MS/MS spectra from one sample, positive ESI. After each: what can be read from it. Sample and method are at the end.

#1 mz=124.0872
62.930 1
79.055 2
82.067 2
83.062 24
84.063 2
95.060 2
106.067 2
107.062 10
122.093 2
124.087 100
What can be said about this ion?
Composition C6H10N3+; not identified further. Class: Diazines. Confidence 1.00. Retention time: 12.2 min.

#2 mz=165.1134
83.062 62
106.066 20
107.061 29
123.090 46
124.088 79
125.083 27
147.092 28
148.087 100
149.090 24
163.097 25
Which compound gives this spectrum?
Ion formula probably C8H13N4+. Confidence 0.81. Retention time: 12.2 min.

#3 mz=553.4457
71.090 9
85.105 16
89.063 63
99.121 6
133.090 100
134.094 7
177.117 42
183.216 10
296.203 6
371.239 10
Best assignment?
Composition C28H61N2O8+; not identified further. This ion alone may not settle the call. Confidence 0.91. Retention time: 7.4 min.

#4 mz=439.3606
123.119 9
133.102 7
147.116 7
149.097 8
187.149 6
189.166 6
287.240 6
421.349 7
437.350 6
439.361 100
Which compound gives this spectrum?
Composition C30H47O2+; not identified further. Confidence 0.97. Retention time: 9.1 min.
Possible structures for C30H46O2 [M+H]+ (probability): Olean-12-ene-3,11-dione, CC1(C)CCC2(C)CCC3(C)C(=CC(=O)C4C5(C)CCC(=O)C(C)(C)C5CCC43C)C2C1: 0.06; CC1(C)CCC2(C)C(=O)C=C3C(C)(CCC4C3(C)CCC3C(C)(C)C(=O)CCC34C)C2C1: 0.05; Fern-9(11)-en-3,19-dione, CC(C)C1CC(=O)C2C1(C)CCC1(C)C3CCC4C(C)(C)C(=O)CCC4(C)C3=CCC21C: 0.03; something else: 0.86

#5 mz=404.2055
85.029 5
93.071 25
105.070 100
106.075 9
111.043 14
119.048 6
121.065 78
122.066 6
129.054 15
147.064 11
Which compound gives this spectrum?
Ion C22H30NO6+, likely [M+NH4]+ of C22H26O6; structure open. Confidence 0.95. Retention time: 5.3 min.
Possible structures for C22H26O6 [M+NH4]+ (probability): Cc1ccc(C2OC3COC(c4ccc(C)cc4)OC3C(C(O)CO)O2)cc1: 0.47; Cc1ccc(C2OCC(C(O)C(O)C3COC(c4ccc(C)cc4)O3)O2)cc1: 0.09; Cc1ccccc1C1OC2COC(c3ccccc3C)OC2C(C(O)CO)O1: 0.04; Cc1ccc(C2OCC(C3OC(c4ccc(C)cc4)OC3C(O)CO)O2)cc1: 0.03; something else: 0.37

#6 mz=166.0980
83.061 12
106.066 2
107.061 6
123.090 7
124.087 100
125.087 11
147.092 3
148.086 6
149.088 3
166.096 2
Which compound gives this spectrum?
Ion C8H12N3O+, likely [M+H]+ of C8H11N3O; structure open. Confidence 0.94. Retention time: 12.2 min.
Possible structures for C8H11N3O [M+H]+ (probability): N-(4,6-dimethylpyrimidin-2-yl)acetamide, CC(=O)Nc1nc(C)cc(C)n1: 0.05; N-(2,5-dimethylpyrimidin-4-yl)acetamide, CC(=O)Nc1nc(C)ncc1C (in silico): 0.05; something else: 0.90

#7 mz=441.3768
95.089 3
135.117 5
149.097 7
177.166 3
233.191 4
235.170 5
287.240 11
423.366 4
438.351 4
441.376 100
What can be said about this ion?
[M+H]+ of C30H48O2. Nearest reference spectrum 11-oxo-alpha-amyrin, CC1CCC2(C)CCC3(C)C(=CC(=O)C4C5(C)CCC(O)C(C)(C)C5CCC43C)C2C1C; the fit is partial, so an isomer is as likely. Retention time: 8.9 min.

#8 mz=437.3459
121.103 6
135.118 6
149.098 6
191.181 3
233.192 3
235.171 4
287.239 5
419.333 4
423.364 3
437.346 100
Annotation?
Composition C30H45O2+; not identified further. Confidence 1.00. Retention time: 8.9 min.
Possible structures for C30H44O2 [M+H]+ (probability): CC1CCC2(C)CCC3(C)C(=CC(=O)C4C5(C)C=CC(=O)C(C)(C)C5CCC43C)C2C1C (in silico): 0.08; CC1(C)CCC2(C)CCC3(C)C(=CC(=O)C4C5(C)C=CC(=O)C(C)(C)C5CCC43C)C2C1 (in silico): 0.05; something else: 0.87

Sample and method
Organism: Homo sapiens
MS platform: maXis
Preparation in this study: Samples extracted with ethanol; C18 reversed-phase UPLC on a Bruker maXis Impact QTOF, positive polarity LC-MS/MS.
Run details: clinical group: healthy late preterm infant; method: C18 RP-UPLC maXis Impact positive mode; material: oral cavity swab
Keywords: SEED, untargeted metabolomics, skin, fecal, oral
